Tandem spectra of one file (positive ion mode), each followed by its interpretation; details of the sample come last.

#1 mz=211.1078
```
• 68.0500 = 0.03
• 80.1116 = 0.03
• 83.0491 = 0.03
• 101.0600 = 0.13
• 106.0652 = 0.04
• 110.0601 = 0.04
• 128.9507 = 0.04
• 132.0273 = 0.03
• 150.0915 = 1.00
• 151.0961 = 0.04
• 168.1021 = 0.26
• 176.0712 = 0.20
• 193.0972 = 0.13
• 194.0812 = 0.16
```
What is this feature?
Main product ions: 194.0812 C10H12NO3+, 176.0712 C10H10NO2+, 168.1021 C9H14NO2+, 150.0915 C9H12NO+. C10H15N2O3+; most likely C10H14N2O3 as [M+H]+. No structure assigned. (p = 0.97). Eluted at 1.9 min.
Possible structures for C10H14N2O3 [M+H]+ (probability): 0.10 NC(=O)c1ccn(CCCCC(=O)O)c1 (in silico); 0.90 something else

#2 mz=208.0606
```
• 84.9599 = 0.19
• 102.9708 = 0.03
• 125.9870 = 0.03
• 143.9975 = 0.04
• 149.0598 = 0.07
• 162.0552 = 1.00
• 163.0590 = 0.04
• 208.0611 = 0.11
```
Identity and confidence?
Assigned ions: 162.0552 C9H8NO2+, 149.0598 C9H9O2+. C10H10NO4+; most likely C10H9NO4 as [M+H]+. No structure assigned. (p = 0.92). Eluted at 2.0 min.

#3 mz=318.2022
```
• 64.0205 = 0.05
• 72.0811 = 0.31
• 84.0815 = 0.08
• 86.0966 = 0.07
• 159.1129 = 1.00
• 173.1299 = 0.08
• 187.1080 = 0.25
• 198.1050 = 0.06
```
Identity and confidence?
Assigned ions: 159.1129 C7H15N2O2+, 72.0811 C4H10N+. C14H28N3O5+; most likely C14H27N3O5 as [M+H]+. No structure assigned. (p = 0.97). Eluted at 2.1 min.
Possible structures for C14H27N3O5 [M+H]+ (probability): 0.15 Ser-Val-Leu, CC(C)CC(NC(=O)C(NC(=O)C(N)CO)C(C)C)C(=O)O; 0.12 Ser-Val-Ile, CCC(C)C(NC(=O)C(NC(=O)C(N)CO)C(C)C)C(=O)O; 0.73 something else

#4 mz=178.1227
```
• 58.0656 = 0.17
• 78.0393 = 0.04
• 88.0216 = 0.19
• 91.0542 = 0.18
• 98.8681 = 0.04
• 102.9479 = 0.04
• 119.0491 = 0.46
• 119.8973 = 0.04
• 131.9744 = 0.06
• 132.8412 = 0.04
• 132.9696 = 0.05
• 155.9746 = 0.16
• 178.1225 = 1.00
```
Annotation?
Main product ions: 119.0491 C8H7O+, 91.0542 C7H7+, 58.0656 C3H8N+. Composition C11H16NO+; not identified further. (p = 1.00). Eluted at 2.1 min.
Possible structures for C11H16NO [M]+ (probability): 0.23 trimethyl(phenacyl)azanium, C[N+](C)(C)CC(=O)c1ccccc1; 0.18 (3-formylphenyl)methyl-trimethylazanium, C[N+](C)(C)Cc1cccc(C=O)c1; 0.17 (2-formylphenyl)methyl-trimethylazanium, C[N+](C)(C)Cc1ccccc1C=O; 0.04 (4-formylphenyl)methyl-trimethylazanium, C[N+](C)(C)Cc1ccc(C=O)cc1; 0.38 something else

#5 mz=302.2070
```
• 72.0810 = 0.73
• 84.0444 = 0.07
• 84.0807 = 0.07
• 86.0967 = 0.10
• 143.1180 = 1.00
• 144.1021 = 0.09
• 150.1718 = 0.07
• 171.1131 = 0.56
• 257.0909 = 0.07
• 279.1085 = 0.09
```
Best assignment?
Fragments: 143.1180 C7H15N2O+, 72.0810 C4H10N+. C14H28N3O4+; most likely C14H27N3O4 as [M+H]+. No structure assigned. (p = 0.96). Eluted at 2.1 min.
Possible structures for C14H27N3O4 [M+H]+ (probability): 0.17 Ala-Val-Ile, CCC(C)C(NC(=O)C(NC(=O)C(C)N)C(C)C)C(=O)O; 0.12 Ala-Val-Leu, CC(C)CC(NC(=O)C(NC(=O)C(C)N)C(C)C)C(=O)O; 0.71 something else

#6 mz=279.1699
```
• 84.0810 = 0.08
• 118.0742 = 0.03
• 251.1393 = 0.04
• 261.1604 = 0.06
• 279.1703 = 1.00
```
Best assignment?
Assigned ions: 261.1604 C15H21N2O2+, 251.1393 C13H19N2O3+, 84.0810 C5H10N+. Composition C15H23N2O3+; not identified further. (p = 0.98). Eluted at 2.1 min.
Possible structures for C15H22N2O3 [M+H]+ (probability): 0.24 NC(CN1CCCC1)C(O)c1ccc2c(c1)OCCO2; 0.04 O=C1C2CC(CN3CCC(O)CC23)C2=CC(O)CCN12; 0.72 something else

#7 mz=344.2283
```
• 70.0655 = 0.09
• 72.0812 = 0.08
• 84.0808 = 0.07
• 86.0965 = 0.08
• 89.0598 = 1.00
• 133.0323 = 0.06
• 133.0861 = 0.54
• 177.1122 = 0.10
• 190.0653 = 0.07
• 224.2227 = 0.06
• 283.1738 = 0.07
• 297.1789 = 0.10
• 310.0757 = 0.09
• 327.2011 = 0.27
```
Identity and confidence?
Main product ions: 327.2011 C14H31O8+, 133.0861 C6H13O3+, 89.0598 C4H9O2+. C14H30O8, seen as [M+NH4]+; assigned to heptaethylene glycol, OCCOCCOCCOCCOCCOCCOCCO. (p = 0.91). Eluted at 2.2 min.
Possible structures for C14H30O8 [M+NH4]+ (probability): 0.91 heptaethylene glycol, OCCOCCOCCOCCOCCOCCOCCO; 0.09 something else

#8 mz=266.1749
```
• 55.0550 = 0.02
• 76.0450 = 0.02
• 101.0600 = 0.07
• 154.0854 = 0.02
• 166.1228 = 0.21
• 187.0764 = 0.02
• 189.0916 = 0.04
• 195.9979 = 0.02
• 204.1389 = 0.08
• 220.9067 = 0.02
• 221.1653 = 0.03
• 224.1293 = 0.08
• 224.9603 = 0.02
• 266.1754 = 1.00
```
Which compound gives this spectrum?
Assigned ions: 204.1389 C13H18NO+, 189.0916 C12H13O2+, 166.1228 C10H16NO+, 101.0600 C5H9O2+. Composition C15H24NO3+; not identified further. (p = 0.99). Eluted at 2.3 min.

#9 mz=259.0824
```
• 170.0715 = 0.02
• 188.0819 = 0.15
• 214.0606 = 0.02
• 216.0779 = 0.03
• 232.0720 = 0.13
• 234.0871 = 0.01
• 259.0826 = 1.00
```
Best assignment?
Peaks explained: 232.0720 C11H10N3O3+, 216.0779 C11H10N3O2+, 214.0606 C11H8N3O2+, 188.0819 C10H10N3O+. C12H11N4O3+; most likely C12H10N4O3 as [M+H]+. No structure assigned. (p = 0.98). Eluted at 2.3 min.
Possible structures for C12H10N4O3 [M+H]+ (probability): 0.10 8-methoxy-7-methyl-1H-benzo[g]pteridine-2,4-dione, COc1cc2nc3[nH]c(=O)[nH]c(=O)c3nc2cc1C; 0.07 11-hydroxylumichrome, Cc1cc2nc3[nH]c(=O)[nH]c(=O)c3nc2cc1CO; 0.83 something else

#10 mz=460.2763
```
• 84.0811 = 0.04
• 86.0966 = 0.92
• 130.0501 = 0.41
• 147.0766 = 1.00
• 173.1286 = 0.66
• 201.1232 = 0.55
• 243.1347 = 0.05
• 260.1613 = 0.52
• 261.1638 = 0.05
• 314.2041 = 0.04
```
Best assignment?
Peaks explained: 147.0766 C5H11N2O3+, 86.0966 C5H12N+. C20H38N5O7+; most likely C20H37N5O7 as [M+H]+. No structure assigned. (p = 1.00). Eluted at 2.4 min.

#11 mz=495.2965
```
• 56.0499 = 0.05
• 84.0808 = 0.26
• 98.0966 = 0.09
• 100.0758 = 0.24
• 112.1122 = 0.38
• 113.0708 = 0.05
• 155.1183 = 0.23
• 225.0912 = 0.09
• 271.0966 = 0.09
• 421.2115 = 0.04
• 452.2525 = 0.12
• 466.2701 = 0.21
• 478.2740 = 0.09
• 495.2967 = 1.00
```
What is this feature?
Main product ions: 155.1183 C8H15N2O+, 112.1122 C7H14N+, 100.0758 C5H10NO+, 84.0808 C5H10N+. C28H39N4O4+; most likely C28H38N4O4 as [M+H]+. No structure assigned. (p = 0.92). Eluted at 2.5 min.
Possible structures for C28H38N4O4 [M+H]+ (probability): 0.13 O=C1CC2NCCCNCCCCN(CCCN1)C(=O)CCc1ccc(O)c(c1)Oc1ccc2cc1 (in silico); 0.03 O=C1CC(c2ccc(O)cc2)NCCCNCCCCN(C(=O)C=Cc2ccc(O)cc2)CCCN1; 0.84 something else

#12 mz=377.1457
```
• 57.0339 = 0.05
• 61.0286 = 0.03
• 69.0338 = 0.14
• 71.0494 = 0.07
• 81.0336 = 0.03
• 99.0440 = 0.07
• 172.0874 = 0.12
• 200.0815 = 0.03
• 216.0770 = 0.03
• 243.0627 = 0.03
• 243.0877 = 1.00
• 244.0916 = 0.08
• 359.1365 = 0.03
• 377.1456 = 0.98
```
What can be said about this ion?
Fragment formulas: 243.0877 C12H11N4O2+, 172.0874 C10H10N3+, 99.0440 C5H7O2+, 71.0494 C4H7O+, 69.0338 C4H5O+, 57.0339 C3H5O+. C17H20N4O6, seen as [M+H]+. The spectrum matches Riboflavin, C(C(O)C(O)C(O)CO)n1c2nc(=O)nc(O)c-2nc2cc(C)c(C)cc21 (MSI level 2). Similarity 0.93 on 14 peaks. Eluted at 2.5 min.

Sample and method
Sample origin: Rattus norvegicus
MS platform: Q Exactive
Preparation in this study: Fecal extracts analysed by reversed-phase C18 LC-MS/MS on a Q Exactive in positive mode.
Run details: treatment: prebiotic diet; material: feces
Title: ONR Primary - Rat - fecal
Repository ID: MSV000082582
